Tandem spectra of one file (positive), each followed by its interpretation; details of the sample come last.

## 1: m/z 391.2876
133.1023 <319> <C10H13+>, 145.1021 <427> <C11H13+>, 147.1177 <716> <C11H15+>, 159.1174 <367> <C12H15+>, 161.1337 <739> <C12H17+>, 187.1490 <274> <C14H19+>, 199.1491 <508> <C15H19+ (C9H20O4 lost)>, 201.1654 <488> <C15H21+ (C9H18O4 lost)>, 213.1652 <456> <C16H21+ (C8H18O4 lost)>, 215.1809 <783> <C16H23+ (C8H16O4 lost)>, 309.2595 <938> <C23H33+ (CH6O4 lost)>, 327.2703 <841> <C23H35O+ (CH2O2 + H2O lost)>, 337.2546 <518> <C24H33O+ (3 H2O lost)>, 355.2663 <999>
Which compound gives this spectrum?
Putatively 12-Ketolithocholic acid (C24H38O4, [M+H]+): C1C(O)CCC2(C)C1CCC1C2CC(=O)C2(C)C(C(C)CCC(=O)O)CCC12 No standard was run, so an isomer is possible. Class: Lipids and lipid-like molecules / Steroids and steroid derivatives. Eluted at 7.5 min.

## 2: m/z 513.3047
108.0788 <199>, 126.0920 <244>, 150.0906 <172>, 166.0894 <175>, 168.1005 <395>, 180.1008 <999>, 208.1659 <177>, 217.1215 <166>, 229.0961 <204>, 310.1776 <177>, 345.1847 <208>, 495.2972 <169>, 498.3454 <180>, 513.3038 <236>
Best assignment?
No annotation. Eluted at 6.6 min.

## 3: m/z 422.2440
108.0807 <58> <C7H10N+>, 126.0909 <22>, 130.0652 <999> <C9H8N+>, 131.0681 <107>, 150.0911 <33>, 168.1018 <427> <C9H14NO2+>, 169.1043 <36>, 180.1018 <308>, 181.1044 <39>, 275.1747 <33>, 293.1855 <98> <C16H25N2O3+ (C9H7N lost)>
Best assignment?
Ion C25H32N3O3+, likely [M+H]+ of C25H31N3O3; structure open. Eluted at 7.0 min.

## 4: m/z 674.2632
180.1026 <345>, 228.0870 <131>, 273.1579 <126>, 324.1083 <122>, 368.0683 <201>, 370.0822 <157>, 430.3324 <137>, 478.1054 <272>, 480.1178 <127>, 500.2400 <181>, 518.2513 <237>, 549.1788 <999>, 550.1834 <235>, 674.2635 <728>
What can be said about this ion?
Not annotated. Eluted at 5.6 min.

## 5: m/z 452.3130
110.0714 <568> <C5H8N3+>, 111.0746 <25>, 112.0872 <33> <C5H10N3+>, 126.0914 <30> <C7H12NO+>, 156.0771 <395> <C6H10N3O2+>, 157.0812 <40>, 180.1030 <132>, 325.1548 <54>, 406.3066 <358> <C23H40N3O3+ (CH2O2 lost)>, 407.3088 <80>, 408.3187 <57> <C23H42N3O3+ (CO2 lost)>, 431.3351 <35>, 450.2946 <54>, 452.3124 <999> <C24H42N3O5+ precursor>
What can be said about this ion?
Ion C24H42N3O5+, likely [M+H]+ of C24H41N3O5; structure open. Likely class: Carboxylic acids and derivatives. Eluted at 5.6 min.
Candidates for C24H41N3O5 [M+H]+, with the chance of each: O=C(O)CCCCCCCCCCCCCCCCC(=O)NC(Cc1cnc[nH]1)C(=O)O (in silico) (12%) | O=C(CCCCCCCC1OC1CCCCCCCCO)NC(Cc1cnc[nH]1)C(=O)O (in silico) (4%) | not listed (84%)

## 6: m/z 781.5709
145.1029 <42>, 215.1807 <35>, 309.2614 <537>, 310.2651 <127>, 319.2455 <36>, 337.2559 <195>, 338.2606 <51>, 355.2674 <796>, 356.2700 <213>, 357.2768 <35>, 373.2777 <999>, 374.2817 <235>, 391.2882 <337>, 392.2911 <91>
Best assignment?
Unassigned. Eluted at 7.8 min.

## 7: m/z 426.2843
180.1024 <119>, 194.1190 <88> <C11H16NO2+>, 214.1804 <165> <C12H24NO2+>, 266.1734 <160> <C15H24NO3+ (C8H16O3 lost)>, 290.2106 <107> <C18H28NO2+ (C5H12O4 lost)>, 344.2569 <246> <C22H34NO2+ (CH6O4 lost)>, 345.2609 <123> <C19H37O5+ (C4H3NO lost)>, 362.2685 <161> <C22H36NO3+ (CH2O2 + H2O lost)>, 372.2536 <329> <C23H34NO3+ (3 H2O lost)>, 390.2638 <707> <C23H36NO4+ (2 H2O lost)>, 391.2672 <209>, 408.2731 <999> <C23H38NO5+ (H2O lost)>, 409.2749 <162>, 426.2843 <130> <C23H40NO6+ precursor>
Identity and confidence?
Ion C23H40NO6+, likely [M+H]+ of C23H39NO6; structure open. Eluted at 6.6 min.

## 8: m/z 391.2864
105.0698 <249> <C8H9+>, 119.0860 <208> <C9H11+>, 145.1020 <226> <C11H13+>, 147.1160 <338> <C11H15+>, 187.1504 <195>, 199.1477 <229> <C15H19+ (C9H20O4 lost)>, 213.1658 <236>, 215.1808 <999> <C16H23+ (C8H16O4 lost)>, 261.1873 <225>, 309.2589 <266> <C23H33+ (CH6O4 lost)>, 327.2695 <357> <C23H35O+ (CH2O2 + H2O lost)>, 337.2542 <199> <C24H33O+ (3 H2O lost)>, 355.2635 <548> <C24H35O2+ (2 H2O lost)>, 373.2797 <190>
What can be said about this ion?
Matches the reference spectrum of 12-Ketolithocholic acid. Formula C24H38O4, ion [M+H]+, structure CC(CCC(=O)O)C1CCC2C3CCC4CC(O)CCC4(C)C3CC(=O)C12C. (Steroids and steroid derivatives). Eluted at 7.4 min.

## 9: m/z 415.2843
109.1019 <91> <C8H13+>, 133.0998 <115>, 147.1170 <141> <C11H15+>, 149.0971 <96> <C10H13O+>, 149.1324 <106> <C11H17+>, 161.1323 <145> <C12H17+>, 163.1486 <86> <C12H19+>, 175.1473 <90> <C13H19+>, 201.1658 <99>, 209.1534 <90> <C13H21O2+>, 357.2795 <411> <C24H37O2+ (H3NaO2 lost)>, 358.2826 <133>, 413.2679 <282>, 415.2832 <999> <C24H40NaO4+ precursor>
What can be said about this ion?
Best ion formula, uncertain: C24H40NaO4+. Likely class: Steroids and steroid derivatives. Eluted at 8.4 min.

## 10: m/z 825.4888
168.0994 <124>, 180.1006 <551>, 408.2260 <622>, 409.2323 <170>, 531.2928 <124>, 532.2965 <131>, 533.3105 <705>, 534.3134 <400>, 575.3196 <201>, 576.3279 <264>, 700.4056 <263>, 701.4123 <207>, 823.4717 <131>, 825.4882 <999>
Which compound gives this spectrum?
No annotation. Eluted at 6.6 min.

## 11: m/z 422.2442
108.0806 <63> <C7H10N+>, 130.0652 <999> <C9H8N+>, 131.0677 <94>, 150.0906 <37>, 168.1019 <475> <C9H14NO2+>, 169.1048 <44>, 180.1017 <276>, 181.1049 <37>, 275.1737 <29>, 293.1858 <85> <C16H25N2O3+ (C9H7N lost)>
What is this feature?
Ion C25H32N3O3+, likely [M+H]+ of C25H31N3O3; structure open. Eluted at 7.0 min.

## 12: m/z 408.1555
180.1016 <43>, 206.0816 <77> <C11H12NO3+>, 207.0919 <35>, 235.0862 <32>, 263.0809 <999> <C16H11N2O2+ (C6H11NO3 lost)>, 264.0844 <172>, 281.0922 <268> <C16H13N2O3+ (C6H9NO2 lost)>, 282.0951 <107>, 291.0767 <175> <C17H11N2O3+ (C5H11NO2 lost)>, 292.0799 <51>, 309.0869 <170> <C17H13N2O4+ (C5H9NO lost)>, 310.0882 <50>, 362.1502 <65> <C21H20N3O3+ (CH2O2 lost)>, 408.1548 <54> <C22H22N3O5+ precursor>
Annotation?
Ion C22H22N3O5+, likely [M+H]+ of C22H21N3O5; structure open. Eluted at 7.0 min.
Candidates for C22H21N3O5 [M+H]+, with the chance of each: CC(C)C(NC(=O)c1cc2c([nH]c3ccccc32)c(-c2ccc(CO)o2)n1)C(=O)O (in silico) (23%) | not listed (77%)

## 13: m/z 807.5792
357.2803 <93> <C24H37O2+>, 358.2829 <35>, 413.2682 <36>, 415.2849 <999>, 416.2880 <298>, 417.2906 <35>, 433.2949 <109>, 434.2977 <26>
Which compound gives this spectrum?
Composition C48H80NaO8+; not identified further. Likely class: Steroids and steroid derivatives. Eluted at 8.3 min.

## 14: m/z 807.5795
357.2802 <121> <C24H37O2+>, 358.2834 <35>, 415.2849 <999>, 416.2880 <291>, 417.2892 <41>, 433.2946 <108>, 434.2975 <30>
What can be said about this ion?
Composition C48H80NaO8+; not identified further. Likely class: Steroids and steroid derivatives. Eluted at 8.3 min.

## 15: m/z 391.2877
119.0859 <294> <C9H11+>, 133.1017 <399> <C10H13+>, 145.1025 <361>, 147.1177 <632> <C11H15+>, 159.1180 <353> <C12H15+>, 161.1337 <722> <C12H17+>, 199.1494 <435> <C15H19+ (C9H20O4 lost)>, 201.1645 <463> <C15H21+ (C9H18O4 lost)>, 213.1659 <306>, 215.1809 <580> <C16H23+ (C8H16O4 lost)>, 309.2592 <775> <C23H33+ (CH6O4 lost)>, 327.2696 <722> <C23H35O+ (CH2O2 + H2O lost)>, 337.2549 <465> <C24H33O+ (3 H2O lost)>, 355.2653 <999> <C24H35O2+ (2 H2O lost)>
Annotation?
Putatively 12-Ketolithocholic acid (C24H38O4, [M+H]+): CC(CCC(=O)O)C1CCC2C3CCC4CC(O)CCC4(C)C3CC(=O)C12C A positional isomer or stereoisomer could give the same spectrum. (Steroids and steroid derivatives). Eluted at 7.5 min.

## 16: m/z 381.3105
131.0847 <188> <C10H11+>, 135.0806 <243> <C9H11O+>, 151.0744 <565> <C9H11O2+>, 163.0755 <377> <C10H11O2+>, 171.1132 <163> <C8H15N2O2+>, 180.1021 <182>, 191.1063 <162> <C12H15O2+ (C10H26N2O lost)>, 247.2057 <230> <C17H27O+ (C5H14N2O2 lost)>, 257.1917 <180>, 275.1986 <420>, 292.2259 <226> <C18H30NO2+ (C4H11NO lost)>, 346.2732 <999> <C22H36NO2+ (H2O + NH3 lost)>, 363.3007 <660> <C22H39N2O2+ (H2O lost)>, 364.3011 <264>
Best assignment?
Best ion formula, uncertain: C22H41N2O3+. Eluted at 6.9 min.

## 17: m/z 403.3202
107.0845 <320> <C8H11+>, 145.0988 <430>, 147.1157 <361> <C11H15+>, 159.1166 <450> <C12H15+>, 161.1316 <306> <C12H17+>, 173.1328 <366> <C13H17+>, 187.1465 <300> <C14H19+>, 199.1469 <440> <C15H19+>, 213.1626 <367> <C16H21+ (C10H22O3 lost)>, 215.1777 <410> <C16H23+ (C10H20O3 lost)>, 253.1951 <472>, 255.2101 <330> <C19H27+ (C7H16O3 lost)>, 385.3100 <999> <C26H41O2+ (H2O lost)>, 386.3098 <437>
What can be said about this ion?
Composition C26H43O3+; not identified further. Likely class: Steroids and steroid derivatives. Eluted at 6.9 min.

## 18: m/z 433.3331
107.0852 <254> <C8H11+>, 109.1010 <123> <C8H13+>, 121.1017 <131> <C9H13+>, 133.1013 <175> <C10H13+>, 147.1170 <164> <C11H15+>, 159.1171 <182> <C12H15+>, 161.1329 <460> <C12H17+>, 173.1317 <195> <C13H17+>, 177.1312 <137>, 255.2116 <999> <C19H27+ (C8H18O4 lost)>, 256.2160 <337>, 273.2226 <929> <C19H29O+ (C8H16O3 lost)>, 357.2794 <321> <C24H37O2+ (C3H8O2 lost)>, 415.3231 <194> <C27H43O3+ (H2O lost)>
What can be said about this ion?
Ion C27H45O4+, likely [M+H]+ of C27H44O4; structure open. Eluted at 8.2 min.

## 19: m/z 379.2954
147.0803 <577> <C10H11O+>, 151.0750 <209> <C9H11O2+>, 163.0751 <461> <C10H11O2+>, 175.0748 <372> <C11H11O2+>, 175.1111 <307> <C12H15O+>, 189.0900 <186> <C12H13O2+ (C10H26N2O lost)>, 203.1060 <180> <C13H15O2+ (C9H24N2O lost)>, 227.1786 <185>, 245.1894 <416> <C17H25O+ (C5H14N2O2 lost)>, 255.1745 <227>, 273.1834 <396>, 344.2579 <957> <C22H34NO2+ (H2O + NH3 lost)>, 361.2841 <999> <C22H37N2O2+ (H2O lost)>, 362.2863 <217>
Annotation?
Best ion formula, uncertain: C22H39N2O3+. Eluted at 6.4 min.

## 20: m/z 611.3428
150.0911 <190> <C9H12NO+>, 168.1019 <461> <C9H14NO2+>, 180.1015 <999>, 275.1752 <195> <C16H23N2O2+>, 287.1394 <205> <C16H19N2O3+>, 293.1850 <279> <C16H25N2O3+>, 301.1526 <119>, 305.1497 <271> <C16H21N2O4+>, 305.1844 <142> <C17H25N2O3+>, 343.1654 <166> <C19H23N2O4+>, 468.2466 <141> <C26H34N3O5+ (C7H13NO2 lost)>, 484.2430 <285>, 485.2471 <115>, 486.2599 <163>
Which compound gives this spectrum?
Ion C33H47N4O7+, likely [M+H]+ of C33H46N4O7; structure open. Likely class: Tetrapyrroles and derivatives. Eluted at 6.7 min.

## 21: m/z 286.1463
112.0759 <36> <C6H10NO+ from *C(=O)N1CCCCC1>, 115.0552 <313> <C9H7+ (C8H13NO3 lost)>, 116.0581 <57>, 131.0502 <33> <C9H7O+ (C8H13NO2 lost)>, 135.0452 <374> <C8H7O2+ (C9H13NO lost)>, 136.0478 <62>, 143.0502 <331> <C10H7O+ (C7H13NO2 lost)>, 150.0910 <31> <C9H12NO+ (C8H8O2 lost)>, 159.0457 <75>, 171.0453 <269> <C11H7O2+ (C6H13NO lost)>, 173.0611 <103> <C11H9O2+ from *C=CC=Cc1ccc2c(c1)OCO2>, 201.0563 <999>, 202.0586 <138>, 286.1458 <99> <C17H20NO3+ precursor>
Best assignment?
Neutral formula C17H19NO3 ([M+H]+); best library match Piperine, SMILES O=C(C=CC=Cc1ccc2c(c1)OCO2)N1CCCCC1. Compound class: Alkaloids and derivatives. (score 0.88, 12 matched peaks). Eluted at 7.6 min.

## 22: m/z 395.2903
147.0798 <760> <C10H11O+>, 151.0755 <420> <C9H11O2+>, 163.0744 <807> <C10H11O2+>, 175.0750 <613> <C11H11O2+>, 175.1116 <362> <C12H15O+>, 180.1017 <482>, 185.0970 <346> <C13H13O+>, 227.1786 <487>, 245.1891 <591> <C17H25O+ (C5H14N2O3 lost)>, 273.1836 <502>, 330.2423 <999> <C21H32NO2+ (CH7NO2 lost)>, 359.2680 <785> <C22H35N2O2+ (2 H2O lost)>, 360.2573 <433>, 377.2791 <886> <C22H37N2O3+ (H2O lost)>
Annotation?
Level 4: C22H38N2O4 | [M+H]+. Eluted at 6.3 min.

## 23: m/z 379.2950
135.0804 <210> <C9H11O+>, 147.0805 <464> <C10H11O+>, 151.0746 <260> <C9H11O2+>, 163.0746 <415> <C10H11O2+>, 175.0748 <352> <C11H11O2+>, 175.1110 <224> <C12H15O+>, 203.1056 <273> <C13H15O2+ (C9H24N2O lost)>, 227.1784 <217>, 245.1896 <439> <C17H25O+ (C5H14N2O2 lost)>, 255.1738 <251>, 273.1850 <365>, 290.2099 <214> <C18H28NO2+ (C4H11NO lost)>, 344.2582 <980> <C22H34NO2+ (H2O + NH3 lost)>, 361.2846 <999> <C22H37N2O2+ (H2O lost)>
Annotation?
Ion C22H39N2O3+, likely [M+H]+ of C22H38N2O3; structure open. Eluted at 6.4 min.

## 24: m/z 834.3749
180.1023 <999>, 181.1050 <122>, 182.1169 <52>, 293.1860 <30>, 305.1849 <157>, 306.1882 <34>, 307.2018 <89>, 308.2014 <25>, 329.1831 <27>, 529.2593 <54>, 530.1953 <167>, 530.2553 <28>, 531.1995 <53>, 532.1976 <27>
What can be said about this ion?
Not annotated. Eluted at 5.7 min.

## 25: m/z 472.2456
126.0902 <135> <C7H12NO+>, 180.1020 <360>, 269.1304 <206> <C16H17N2O2+>, 287.1396 <999> <C16H19N2O3+ (C9H15NO3 lost)>, 288.1427 <166>, 302.1392 <100> <C17H20NO4+ (C8H14N2O2 lost)>, 329.1502 <181>, 330.1354 <244> <C18H20NO5+ (C7H14N2O lost)>, 345.1451 <123>, 347.1603 <906>, 348.1636 <207>, 412.2235 <322> <C23H30N3O4+ (C2H4O2 lost)>, 413.2270 <139>, 472.2442 <754> <C25H34N3O6+ precursor>
Identity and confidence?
Ion C25H34N3O6+, likely [M+H]+ of C25H33N3O6; structure open. Likely class: Tetrapyrroles and derivatives. Eluted at 5.8 min.

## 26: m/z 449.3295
147.1167 <149> <C11H15+>, 157.1024 <69> <C12H13+>, 159.1181 <88> <C12H15+>, 161.1320 <64> <C12H17+>, 253.1971 <379>, 254.2000 <106>, 255.2114 <83> <C19H27+ (C8H18O5 lost)>, 271.2063 <380> <C19H27O+ (C8H18O4 lost)>, 272.2115 <110>, 273.2245 <106>, 289.2177 <999> <C19H29O2+ (C8H16O3 lost)>, 290.2213 <230>, 431.3188 <228> <C27H43O4+ (H2O lost)>, 449.3290 <91> <C27H45O5+ precursor>
What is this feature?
Ion C27H45O5+, likely [M+H]+ of C27H44O5; structure open. Likely class: Steroids and steroid derivatives. Eluted at 8.2 min.

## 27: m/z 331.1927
149.0597 <325> <C9H9O2+ (C11H18O2 lost)>, 173.0587 <473> <C11H9O2+ (C9H18O2 lost)>, 187.0765 <349> <C12H11O2+ (C8H16O2 lost)>, 191.1052 <590> <C12H15O2+ (C8H12O2 lost)>, 197.0982 <312>, 215.1073 <882> <C14H15O2+ (C6H12O2 lost)>, 216.1100 <413>, 225.1272 <781> <C16H17O+ (C4H10O3 lost)>, 226.1287 <360>, 229.1204 <372> <C15H17O2+ (C5H10O2 lost)>, 243.1363 <421> <C16H19O2+ (C4H8O2 lost)>, 257.1918 <296> <C18H25O+ (C2H2O3 lost)>, 267.1754 <691> <C19H23O+ (CH2O2 + H2O lost)>, 285.1841 <999> <C19H25O2+ (CH2O2 lost)>
Identity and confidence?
Level 3: C20H26O4 | [M+H]+ | carnosol or isomer | C12CC3OC(=O)C1(CCCC2(C)C)c1c3cc(C(C)C)c(O)c1O. Compound class: Lipids and lipid-like molecules / Prenol lipids. Eluted at 8.6 min.

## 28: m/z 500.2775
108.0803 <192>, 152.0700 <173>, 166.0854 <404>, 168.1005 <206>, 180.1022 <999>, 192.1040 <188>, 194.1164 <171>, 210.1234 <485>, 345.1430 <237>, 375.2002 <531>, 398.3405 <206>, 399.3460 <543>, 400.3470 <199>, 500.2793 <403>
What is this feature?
No confident match or formula. Eluted at 5.3 min.

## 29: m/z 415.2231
108.0808 <261> <C7H10N+>, 123.0440 <266> <C7H7O2+>, 126.0919 <77> <C7H12NO+>, 150.0912 <216> <C9H12NO+>, 166.0862 <120> <C9H12NO2+>, 167.0901 <41>, 168.1018 <999> <C9H14NO2+>, 169.1050 <130>, 180.1031 <98>, 232.0962 <32>, 233.1670 <40>, 275.1762 <85> <C16H23N2O2+ (C7H8O3 lost)>, 290.1387 <86> <C16H20NO4+ (C7H11NO lost)>, 293.1873 <92>
What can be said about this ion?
Composition C23H31N2O5+; not identified further. Eluted at 5.8 min.

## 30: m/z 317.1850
134.0951 <133> <C9H12N+ (C9H13NO3 lost)>, 138.0902 <80> <C8H12NO+ (C10H13NO2 lost)>, 148.1113 <75> <C10H14N+ (C8H11NO3 lost)>, 162.0886 <105>, 180.1020 <112>, 228.1232 <198>, 229.1321 <215> <C14H17N2O+ (C4H8O2 lost)>, 240.1400 <77> <C16H18NO+ (C2H7NO2 lost)>, 242.1402 <79>, 244.1573 <100>, 257.1641 <999> <C16H21N2O+ (C2H4O2 lost)>, 258.1670 <102>, 288.1446 <96>, 317.1863 <191> <C18H25N2O3+ precursor>
What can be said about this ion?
Ion C18H25N2O3+, likely [M+H]+ of C18H24N2O3; structure open. Eluted at 6.8 min.

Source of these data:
Listed for the study as a whole: Homo sapiens, Rattus norvegicus
Mass spectrometer: maXis
Preparation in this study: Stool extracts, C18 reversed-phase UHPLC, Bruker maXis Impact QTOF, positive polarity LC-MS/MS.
Material: stool
Method: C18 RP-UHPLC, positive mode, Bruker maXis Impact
Study: Global Stool Dataset - C18-LC-MS/MS Positive polarity
Accession: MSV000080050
